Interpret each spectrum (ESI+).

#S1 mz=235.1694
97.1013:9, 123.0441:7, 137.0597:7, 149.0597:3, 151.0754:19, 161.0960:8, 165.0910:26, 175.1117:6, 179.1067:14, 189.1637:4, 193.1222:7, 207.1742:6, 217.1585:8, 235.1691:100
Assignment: C15H23O2+; most likely C15H22O2 as [M+H]+. No structure assigned. Confidence 0.94. Retention time: 764 s.
Peak formulas, by exact mass: 97.1013 = C7H13+ | 123.0441 = C7H7O2+ | 137.0597 = C8H9O2+ (C7H14 lost) | 149.0597 = C9H9O2+ (C6H14 lost) | 151.0754 = C9H11O2+ (C6H12 lost) | 161.0960 = C11H13O+ (C4H10O lost) | 165.0910 = C10H13O2+ (C5H10 lost) | 175.1117 = C12H15O+ (C3H8O lost) | 179.1067 = C11H15O2+ (C4H8 lost) | 189.1637 = C14H21+ (CH2O2 lost) | 193.1222 = C12H17O2+ (C3H6 lost) | 207.1742 = C14H23O+ (CO lost) | 217.1585 = C15H21O+ (H2O lost) | 235.1691 = C15H23O2+ (precursor)

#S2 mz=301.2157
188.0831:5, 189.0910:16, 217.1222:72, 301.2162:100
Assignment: Composition C20H29O2+; not identified further. Confidence 1.00. Retention time: 1148 s.
Peak formulas, by exact mass: 189.0910 = C12H13O2+ | 217.1222 = C14H17O2+ (C6H12 lost) | 301.2162 = C20H29O2+ (precursor)

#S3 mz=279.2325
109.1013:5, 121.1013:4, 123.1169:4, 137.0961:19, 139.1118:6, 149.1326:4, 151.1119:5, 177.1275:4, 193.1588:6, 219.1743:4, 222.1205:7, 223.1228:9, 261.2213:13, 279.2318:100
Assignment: Composition C18H31O2+; not identified further. Confidence 1.00. Retention time: 645 s.
Peak formulas, by exact mass: 109.1013 = C8H13+ | 121.1013 = C9H13+ | 123.1169 = C9H15+ | 137.0961 = C9H13O+ | 139.1118 = C9H15O+ | 149.1326 = C11H17+ | 151.1119 = C10H15O+ | 177.1275 = C12H17O+ | 193.1588 = C13H21O+ (C5H10O lost) | 219.1743 = C15H23O+ (C3H8O lost) | 261.2213 = C18H29O+ (H2O lost) | 279.2318 = C18H31O2+ (precursor)

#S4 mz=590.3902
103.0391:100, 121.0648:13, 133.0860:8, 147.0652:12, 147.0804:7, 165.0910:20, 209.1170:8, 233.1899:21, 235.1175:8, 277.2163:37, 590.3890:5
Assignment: C30H56NO10+; most likely C30H52O10 as [M+NH4]+. No structure assigned. Class: Benzene and substituted derivatives. Confidence 0.98. Retention time: 936 s.
Candidates for C30H52O10 [M+NH4]+, with the chance of each: CC(C)(C)CC(C)(C)c1ccc(OCCOCCOCCOCCOCCOCCOCCOCC(=O)O)cc1 (in silico): 0.20 | CCCCCCCCc1ccc(OCCOCCOCCOCCOCCOCCOCCOCC(=O)O)cc1: 0.08 | not listed: 0.72
Peak formulas, by exact mass: 103.0391 = C4H7O3+ | 121.0648 = C8H9O+ | 133.0860 = C6H13O3+ | 147.0652 = C6H11O4+ | 147.0804 = C10H11O+ | 165.0910 = C10H13O2+ | 209.1170 = C12H17O3+ | 233.1899 = C16H25O+ | 235.1175 = C10H19O6+ | 277.2163 = C18H29O2+ | 590.3890 = C30H56NO10+ (precursor)

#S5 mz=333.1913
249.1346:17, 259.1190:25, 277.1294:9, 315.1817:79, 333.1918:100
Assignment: C17H25N4O3+; most likely C17H24N4O3 as [M+H]+. No structure assigned. Confidence 0.99. Retention time: 369 s.
Candidates for C17H24N4O3 [M+H]+, with the chance of each: CN(C)c1cc2c(cc1NC(=O)C(C)(C)C)n(C)c(=O)c(=O)n2C: 0.13 | CC(C)c1cnc2c(c1NC(=O)C(C)(C)C)c(=O)n(C)c(=O)n2C: 0.07 | CCCc1cnc2c(c1NC(=O)C(C)(C)C)c(=O)n(C)c(=O)n2C: 0.05 | not listed: 0.75
Peak formulas, by exact mass: 249.1346 = C12H17N4O2+ (C5H8O lost) | 259.1190 = C13H15N4O2+ (C4H10O lost) | 277.1294 = C13H17N4O3+ (C4H8 lost) | 315.1817 = C17H23N4O2+ (H2O lost) | 333.1918 = C17H25N4O3+ (precursor)

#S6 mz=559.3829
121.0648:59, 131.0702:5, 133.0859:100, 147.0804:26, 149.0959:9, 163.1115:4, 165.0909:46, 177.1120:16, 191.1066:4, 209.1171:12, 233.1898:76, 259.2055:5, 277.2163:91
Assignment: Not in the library, but it fragments like Nonoxynol-9 (CCCCCCCCCc1ccc(OCCOCCOCCOCCOCCOCCOCCOCCOCCO)cc1) offset by -58.0419 = -C3H6O. Likely C30H54O9, observed as [M+H]+. The link is tentative. Retention time: 823 s.
Peak formulas, by exact mass: 121.0648 = C8H9O+ | 133.0859 = C6H13O3+ | 147.0804 = C10H11O+ | 165.0909 = C10H13O2+ | 177.1120 = C8H17O4+ | 209.1171 = C12H17O3+ | 233.1898 = C16H25O+ | 277.2163 = C18H29O2+

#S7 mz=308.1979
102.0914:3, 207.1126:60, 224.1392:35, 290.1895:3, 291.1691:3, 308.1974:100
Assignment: Composition C16H26N3O3+; not identified further. Confidence 1.00. Retention time: 661 s.
Peak formulas, by exact mass: 102.0914 = C5H12NO+ | 207.1126 = C11H15N2O2+ | 224.1392 = C11H18N3O2+ (C5H8O lost) | 291.1691 = C16H23N2O3+ (NH3 lost) | 308.1974 = C16H26N3O3+ (precursor)

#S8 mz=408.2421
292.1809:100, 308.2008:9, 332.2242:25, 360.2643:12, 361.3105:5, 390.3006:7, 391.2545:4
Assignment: No annotation. Retention time: 397 s.

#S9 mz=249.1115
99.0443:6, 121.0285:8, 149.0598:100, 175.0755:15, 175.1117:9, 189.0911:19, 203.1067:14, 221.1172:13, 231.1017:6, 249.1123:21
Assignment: Composition C14H17O4+; not identified further. Confidence 1.00. Retention time: 345 s.
Peak formulas, by exact mass: 99.0443 = C5H7O2+ | 121.0285 = C7H5O2+ | 149.0598 = C9H9O2+ | 175.0755 = C11H11O2+ (C3H6O2 lost) | 175.1117 = C12H15O+ (C2H2O3 lost) | 189.0911 = C12H13O2+ (C2H4O2 lost) | 203.1067 = C13H15O2+ (CH2O2 lost) | 221.1172 = C13H17O3+ (CO lost) | 231.1017 = C14H15O3+ (H2O lost) | 249.1123 = C14H17O4+ (precursor)

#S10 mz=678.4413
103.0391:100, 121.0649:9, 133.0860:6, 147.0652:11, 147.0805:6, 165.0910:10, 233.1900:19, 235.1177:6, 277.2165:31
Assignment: C34H64NO12+; most likely C34H60O12 as [M+NH4]+. No structure assigned. Confidence 0.99. Retention time: 901 s.
Candidates for C34H60O12 [M+NH4]+, with the chance of each: CC(C)(C)CC(C)(C)c1ccc(OCCOCCOCCOCCOCCOCCOCCOCCOCCOCC(=O)O)cc1 (in silico): 0.14 | CCCCCCCCc1ccc(OCCOCCOCCOCCOCCOCCOCCOCCOCCOCC(=O)O)cc1: 0.14 | not listed: 0.72
Peak formulas, by exact mass: 103.0391 = C4H7O3+ | 121.0649 = C8H9O+ | 133.0860 = C6H13O3+ | 147.0652 = C6H11O4+ | 147.0805 = C10H11O+ | 165.0910 = C10H13O2+ | 233.1900 = C16H25O+ | 235.1177 = C10H19O6+ | 277.2165 = C18H29O2+

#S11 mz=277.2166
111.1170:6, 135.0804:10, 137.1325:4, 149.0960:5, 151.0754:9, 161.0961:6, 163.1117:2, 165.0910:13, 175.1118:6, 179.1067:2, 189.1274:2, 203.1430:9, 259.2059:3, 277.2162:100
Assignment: C18H29O2+; most likely C18H28O2 as [M+H]+. No structure assigned. Confidence 0.96. Retention time: 1295 s.
Peak formulas, by exact mass: 111.1170 = C8H15+ | 135.0804 = C9H11O+ | 137.1325 = C10H17+ | 149.0960 = C10H13O+ | 151.0754 = C9H11O2+ | 161.0961 = C11H13O+ | 163.1117 = C11H15O+ | 165.0910 = C10H13O2+ | 175.1118 = C12H15O+ | 179.1067 = C11H15O2+ (C7H14 lost) | 189.1274 = C13H17O+ (C5H12O lost) | 203.1430 = C14H19O+ (C4H10O lost) | 259.2059 = C18H27O+ (H2O lost) | 277.2162 = C18H29O2+ (precursor)

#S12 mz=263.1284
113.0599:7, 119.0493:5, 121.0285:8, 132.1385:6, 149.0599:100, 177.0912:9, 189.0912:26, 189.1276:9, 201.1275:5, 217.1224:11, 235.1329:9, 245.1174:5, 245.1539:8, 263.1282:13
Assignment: Composition C15H19O4+; not identified further. Confidence 1.00. Retention time: 421 s.
Peak formulas, by exact mass: 113.0599 = C6H9O2+ | 119.0493 = C8H7O+ | 121.0285 = C7H5O2+ | 149.0599 = C9H9O2+ | 177.0912 = C11H13O2+ (C4H6O2 lost) | 189.0912 = C12H13O2+ (C3H6O2 lost) | 189.1276 = C13H17O+ (C2H2O3 lost) | 201.1275 = C14H17O+ (CH2O3 lost) | 217.1224 = C14H17O2+ (CH2O2 lost) | 235.1329 = C14H19O3+ (CO lost) | 245.1174 = C15H17O3+ (H2O lost) | 263.1282 = C15H19O4+ (precursor)

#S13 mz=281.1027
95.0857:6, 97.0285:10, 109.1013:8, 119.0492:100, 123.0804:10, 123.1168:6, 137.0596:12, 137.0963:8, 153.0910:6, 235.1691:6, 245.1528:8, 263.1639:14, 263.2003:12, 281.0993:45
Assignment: Composition C14H17O6+; not identified further. Confidence 0.95. Retention time: 426 s.
Peak formulas, by exact mass: 95.0857 = C7H11+ | 97.0285 = C5H5O2+ | 109.1013 = C8H13+ | 119.0492 = C8H7O+ | 123.0804 = C8H11O+ | 137.0596 = C8H9O2+ | 137.0963 = C9H13O+ | 153.0910 = C9H13O2+ | 281.0993 = C14H17O6+ (precursor)

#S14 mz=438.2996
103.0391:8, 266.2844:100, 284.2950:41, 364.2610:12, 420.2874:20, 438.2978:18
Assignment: LPE O-16:1, C21H44NO6P, [M+H]+ (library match). The chain is known only by its carbons and double bonds. Retention time: 1313 s.
Peak formulas, by exact mass: 266.2844 = C18H36N+ | 284.2950 = C18H38NO+ | 364.2610 = C18H39NO4P+ (C3H6O2 lost) | 420.2874 = C21H43NO5P+ (H2O lost) | 438.2978 = C21H45NO6P+ (precursor)

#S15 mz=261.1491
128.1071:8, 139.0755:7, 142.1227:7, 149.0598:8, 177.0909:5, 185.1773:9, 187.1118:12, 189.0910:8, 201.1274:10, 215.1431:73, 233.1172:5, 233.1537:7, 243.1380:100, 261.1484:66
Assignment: C16H21O3+; most likely C16H20O3 as [M+H]+. No structure assigned. Confidence 0.85. Retention time: 570 s.
Peak formulas, by exact mass: 139.0755 = C8H11O2+ | 149.0598 = C9H9O2+ | 177.0909 = C11H13O2+ (C5H8O lost) | 187.1118 = C13H15O+ (C3H6O2 lost) | 189.0910 = C12H13O2+ (C4H8O lost) | 201.1274 = C14H17O+ (C2H4O2 lost) | 215.1431 = C15H19O+ (CH2O2 lost) | 233.1172 = C14H17O3+ (C2H4 lost) | 233.1537 = C15H21O2+ (CO lost) | 243.1380 = C16H19O2+ (H2O lost) | 261.1484 = C16H21O3+ (precursor)

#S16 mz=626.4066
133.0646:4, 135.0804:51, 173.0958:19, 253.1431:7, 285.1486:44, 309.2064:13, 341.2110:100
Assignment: C37H56NO7+; most likely C37H52O7 as [M+NH4]+. No structure assigned. Class: Benzene and substituted derivatives. Confidence 0.95. Retention time: 1321 s.
Peak formulas, by exact mass: 133.0646 = C9H9O+ | 135.0804 = C9H11O+ | 173.0958 = C12H13O+ | 253.1431 = C14H21O4+ | 285.1486 = C18H21O3+ | 309.2064 = C18H29O4+ | 341.2110 = C22H29O3+

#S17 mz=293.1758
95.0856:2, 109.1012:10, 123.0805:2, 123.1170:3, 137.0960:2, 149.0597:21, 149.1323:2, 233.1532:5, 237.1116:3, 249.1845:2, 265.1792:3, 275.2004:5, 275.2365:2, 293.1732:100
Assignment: Composition C17H25O4+; not identified further. Confidence 1.00. Retention time: 743 s.
Peak formulas, by exact mass: 95.0856 = C7H11+ | 109.1012 = C8H13+ | 123.0805 = C8H11O+ | 123.1170 = C9H15+ | 137.0960 = C9H13O+ | 149.0597 = C9H9O2+ | 149.1323 = C11H17+ | 233.1532 = C15H21O2+ (C2H4O2 lost) | 237.1116 = C13H17O4+ (C4H8 lost) | 249.1845 = C16H25O2+ (CO2 lost) | 265.1792 = C16H25O3+ (CO lost) | 293.1732 = C17H25O4+ (precursor)

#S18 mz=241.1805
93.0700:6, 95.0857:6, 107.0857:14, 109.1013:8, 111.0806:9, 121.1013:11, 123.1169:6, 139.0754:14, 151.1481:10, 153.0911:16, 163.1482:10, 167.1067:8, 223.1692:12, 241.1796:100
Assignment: Composition C14H25O3+; not identified further. Confidence 1.00. Retention time: 520 s.
Peak formulas, by exact mass: 93.0700 = C7H9+ | 95.0857 = C7H11+ | 107.0857 = C8H11+ | 109.1013 = C8H13+ | 111.0806 = C7H11O+ | 121.1013 = C9H13+ | 123.1169 = C9H15+ | 139.0754 = C8H11O2+ | 151.1481 = C11H19+ (C3H6O3 lost) | 153.0911 = C9H13O2+ (C5H12O lost) | 163.1482 = C12H19+ (C2H6O3 lost) | 167.1067 = C10H15O2+ (C4H10O lost) | 223.1692 = C14H23O2+ (H2O lost) | 241.1796 = C14H25O3+ (precursor)

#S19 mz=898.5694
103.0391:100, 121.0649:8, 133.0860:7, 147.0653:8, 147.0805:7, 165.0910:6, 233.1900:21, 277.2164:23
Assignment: C44H84NO17+; most likely C44H80O17 as [M+NH4]+. No structure assigned. Confidence 0.97. Retention time: 836 s.
Candidates for C44H80O17 [M+NH4]+, with the chance of each: CCCCCCCCc1ccc(OCCOCCOCCOCCOCCOCCOCCOCCOCCOCCOCCOCCOCCOCCOCC(=O)O)cc1: 0.23 | CC(C)(C)CC(C)(C)c1ccc(OCCOCCOCCOCCOCCOCCOCCOCCOCCOCCOCCOCCOCCOCCOCC(=O)O)cc1 (in silico): 0.09 | not listed: 0.68
Peak formulas, by exact mass: 103.0391 = C4H7O3+ | 121.0649 = C8H9O+ | 133.0860 = C6H13O3+ | 147.0653 = C6H11O4+ | 147.0805 = C10H11O+ | 165.0910 = C10H13O2+ | 233.1900 = C16H25O+ | 277.2164 = C18H29O2+

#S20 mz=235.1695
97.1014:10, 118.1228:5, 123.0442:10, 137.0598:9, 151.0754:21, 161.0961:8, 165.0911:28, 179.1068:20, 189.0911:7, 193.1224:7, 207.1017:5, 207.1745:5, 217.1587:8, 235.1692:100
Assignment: C15H23O2+; most likely C15H22O2 as [M+H]+. No structure assigned. Confidence 0.93. Retention time: 1111 s.
Peak formulas, by exact mass: 97.1014 = C7H13+ | 123.0442 = C7H7O2+ | 137.0598 = C8H9O2+ (C7H14 lost) | 151.0754 = C9H11O2+ (C6H12 lost) | 161.0961 = C11H13O+ (C4H10O lost) | 165.0911 = C10H13O2+ (C5H10 lost) | 179.1068 = C11H15O2+ (C4H8 lost) | 193.1224 = C12H17O2+ (C3H6 lost) | 207.1745 = C14H23O+ (CO lost) | 217.1587 = C15H21O+ (H2O lost) | 235.1692 = C15H23O2+ (precursor)

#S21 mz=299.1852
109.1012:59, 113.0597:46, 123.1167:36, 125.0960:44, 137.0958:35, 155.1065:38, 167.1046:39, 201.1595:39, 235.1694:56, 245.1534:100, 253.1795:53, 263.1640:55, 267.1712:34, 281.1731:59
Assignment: Precursor ion composition C16H27O5+; no structure assigned. Retention time: 311 s.
Peak formulas, by exact mass: 109.1012 = C8H13+ | 113.0597 = C6H9O2+ | 123.1167 = C9H15+ | 125.0960 = C8H13O+ | 137.0958 = C9H13O+ | 155.1065 = C9H15O2+ | 235.1694 = C15H23O2+ (CH2O2 + H2O lost) | 245.1534 = C16H21O2+ (3 H2O lost) | 253.1795 = C15H25O3+ (CH2O2 lost) | 263.1640 = C16H23O3+ (2 H2O lost) | 281.1731 = C16H25O4+ (H2O lost)

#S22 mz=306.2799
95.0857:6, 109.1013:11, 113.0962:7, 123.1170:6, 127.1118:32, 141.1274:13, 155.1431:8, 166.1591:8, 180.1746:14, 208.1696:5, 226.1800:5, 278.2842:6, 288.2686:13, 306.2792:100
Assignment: Composition C20H36NO+; not identified further. Confidence 0.98. Retention time: 1277 s.
Peak formulas, by exact mass: 95.0857 = C7H11+ | 109.1013 = C8H13+ | 113.0962 = C7H13O+ | 123.1170 = C9H15+ | 127.1118 = C8H15O+ | 141.1274 = C9H17O+ | 155.1431 = C10H19O+ | 166.1591 = C11H20N+ | 180.1746 = C12H22N+ | 208.1696 = C13H22NO+ (C7H14 lost) | 278.2842 = C19H36N+ (CO lost) | 288.2686 = C20H34N+ (H2O lost) | 306.2792 = C20H36NO+ (precursor)

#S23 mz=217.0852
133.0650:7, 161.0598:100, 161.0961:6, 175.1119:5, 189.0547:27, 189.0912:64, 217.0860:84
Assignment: Composition C13H13O3+; not identified further. Confidence 1.00. Retention time: 325 s.
Peak formulas, by exact mass: 133.0650 = C9H9O+ (C4H4O2 lost) | 161.0598 = C10H9O2+ (C3H4O lost) | 161.0961 = C11H13O+ (C2O2 lost) | 189.0547 = C11H9O3+ (C2H4 lost) | 189.0912 = C12H13O2+ (CO lost) | 217.0860 = C13H13O3+ (precursor)

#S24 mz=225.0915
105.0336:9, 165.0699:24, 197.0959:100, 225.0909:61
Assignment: Composition C15H13O2+; not identified further. Confidence 1.00. Retention time: 546 s.
Peak formulas, by exact mass: 105.0336 = C7H5O+ | 165.0699 = C13H9+ (C2H4O2 lost) | 197.0959 = C14H13O+ (CO lost) | 225.0909 = C15H13O2+ (precursor)

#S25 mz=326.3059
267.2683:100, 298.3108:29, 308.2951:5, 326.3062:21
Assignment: C20H40NO2+; most likely C20H39NO2 as [M+H]+. No structure assigned. Confidence 0.74. Retention time: 1453 s.
Candidates for C20H39NO2 [M+H]+, with the chance of each: N-(2-oxoethyl)octadecanamide, CCCCCCCCCCCCCCCCCC(=O)NCC=O: 0.18 | not listed: 0.82
Peak formulas, by exact mass: 267.2683 = C18H35O+ (C2H5NO lost) | 298.3108 = C19H40NO+ (CO lost) | 308.2951 = C20H38NO+ (H2O lost) | 326.3062 = C20H40NO2+ (precursor)

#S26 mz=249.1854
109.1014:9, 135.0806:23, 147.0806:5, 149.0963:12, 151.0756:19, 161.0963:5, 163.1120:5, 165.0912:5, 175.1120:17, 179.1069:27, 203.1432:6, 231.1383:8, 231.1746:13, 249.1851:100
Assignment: Composition C16H25O2+; not identified further. Confidence 1.00. Retention time: 577 s.
Peak formulas, by exact mass: 109.1014 = C8H13+ | 135.0806 = C9H11O+ | 147.0806 = C10H11O+ | 149.0963 = C10H13O+ | 151.0756 = C9H11O2+ (C7H14 lost) | 161.0963 = C11H13O+ (C5H12O lost) | 163.1120 = C11H15O+ (C5H10O lost) | 165.0912 = C10H13O2+ (C6H12 lost) | 175.1120 = C12H15O+ (C4H10O lost) | 179.1069 = C11H15O2+ (C5H10 lost) | 203.1432 = C14H19O+ (C2H6O lost) | 231.1746 = C16H23O+ (H2O lost) | 249.1851 = C16H25O2+ (precursor)

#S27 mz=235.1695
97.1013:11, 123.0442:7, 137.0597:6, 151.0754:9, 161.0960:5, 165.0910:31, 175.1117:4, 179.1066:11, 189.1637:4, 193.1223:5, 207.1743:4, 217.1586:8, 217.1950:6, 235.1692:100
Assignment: Composition C15H23O2+; not identified further. Confidence 1.00. Retention time: 704 s.
Peak formulas, by exact mass: 97.1013 = C7H13+ | 123.0442 = C7H7O2+ | 137.0597 = C8H9O2+ (C7H14 lost) | 151.0754 = C9H11O2+ (C6H12 lost) | 161.0960 = C11H13O+ (C4H10O lost) | 165.0910 = C10H13O2+ (C5H10 lost) | 175.1117 = C12H15O+ (C3H8O lost) | 179.1066 = C11H15O2+ (C4H8 lost) | 189.1637 = C14H21+ (CH2O2 lost) | 193.1223 = C12H17O2+ (C3H6 lost) | 207.1743 = C14H23O+ (CO lost) | 217.1586 = C15H21O+ (H2O lost) | 235.1692 = C15H23O2+ (precursor)

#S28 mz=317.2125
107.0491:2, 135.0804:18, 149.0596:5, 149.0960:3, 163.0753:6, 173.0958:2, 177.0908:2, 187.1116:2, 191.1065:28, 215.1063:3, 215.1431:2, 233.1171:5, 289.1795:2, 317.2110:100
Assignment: Composition C20H29O3+; not identified further. Confidence 0.99. Retention time: 1192 s.
Peak formulas, by exact mass: 107.0491 = C7H7O+ | 135.0804 = C9H11O+ | 149.0596 = C9H9O2+ | 149.0960 = C10H13O+ | 163.0753 = C10H11O2+ | 173.0958 = C12H13O+ | 177.0908 = C11H13O2+ | 187.1116 = C13H15O+ | 191.1065 = C12H15O2+ | 215.1063 = C14H15O2+ | 215.1431 = C15H19O+ | 233.1171 = C14H17O3+ (C6H12 lost) | 289.1795 = C18H25O3+ (C2H4 lost) | 317.2110 = C20H29O3+ (precursor)

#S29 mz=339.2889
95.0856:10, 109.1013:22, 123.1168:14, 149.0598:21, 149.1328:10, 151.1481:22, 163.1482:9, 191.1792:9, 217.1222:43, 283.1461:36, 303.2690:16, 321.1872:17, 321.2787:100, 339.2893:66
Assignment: Composition C21H39O3+; not identified further. Confidence 0.99. Retention time: 997 s.
Peak formulas, by exact mass: 95.0856 = C7H11+ | 109.1013 = C8H13+ | 123.1168 = C9H15+ | 149.1328 = C11H17+ | 151.1481 = C11H19+ | 163.1482 = C12H19+ | 191.1792 = C14H23+ | 303.2690 = C21H35O+ (2 H2O lost) | 321.2787 = C21H37O2+ (H2O lost) | 339.2893 = C21H39O3+ (precursor)

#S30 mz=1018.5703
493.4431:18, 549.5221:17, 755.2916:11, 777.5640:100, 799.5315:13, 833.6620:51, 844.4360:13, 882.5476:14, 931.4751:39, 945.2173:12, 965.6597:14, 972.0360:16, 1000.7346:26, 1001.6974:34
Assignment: Unknown. Retention time: 1269 s.

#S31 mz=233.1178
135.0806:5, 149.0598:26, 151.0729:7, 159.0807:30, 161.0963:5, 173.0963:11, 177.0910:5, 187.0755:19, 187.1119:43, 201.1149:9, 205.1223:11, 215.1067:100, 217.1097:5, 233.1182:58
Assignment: Composition C14H17O3+; not identified further. Confidence 0.99. Retention time: 407 s.
Peak formulas, by exact mass: 135.0806 = C9H11O+ (C5H6O2 lost) | 149.0598 = C9H9O2+ (C5H8O lost) | 159.0807 = C11H11O+ (C3H6O2 lost) | 161.0963 = C11H13O+ (C3H4O2 lost) | 173.0963 = C12H13O+ (C2H4O2 lost) | 177.0910 = C11H13O2+ (C3H4O lost) | 187.0755 = C12H11O2+ (C2H6O lost) | 187.1119 = C13H15O+ (CH2O2 lost) | 205.1223 = C13H17O2+ (CO lost) | 215.1067 = C14H15O2+ (H2O lost) | 233.1182 = C14H17O3+ (precursor)

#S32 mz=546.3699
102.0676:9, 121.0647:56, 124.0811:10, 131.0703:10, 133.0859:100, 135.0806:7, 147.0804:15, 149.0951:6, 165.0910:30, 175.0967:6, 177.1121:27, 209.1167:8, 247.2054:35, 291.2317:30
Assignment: Unknown. Retention time: 866 s.

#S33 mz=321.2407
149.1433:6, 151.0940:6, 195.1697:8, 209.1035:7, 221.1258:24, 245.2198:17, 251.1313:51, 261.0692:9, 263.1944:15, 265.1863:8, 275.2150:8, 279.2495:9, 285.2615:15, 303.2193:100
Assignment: No annotation. Retention time: 627 s.

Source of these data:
Species: Homo sapiens
Acquired on: LTQ Orbitrap Velos
Material: primary lung fibroblasts
Treatment: mock infection (control)
Method: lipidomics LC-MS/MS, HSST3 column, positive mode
Time: 12 h
Dataset: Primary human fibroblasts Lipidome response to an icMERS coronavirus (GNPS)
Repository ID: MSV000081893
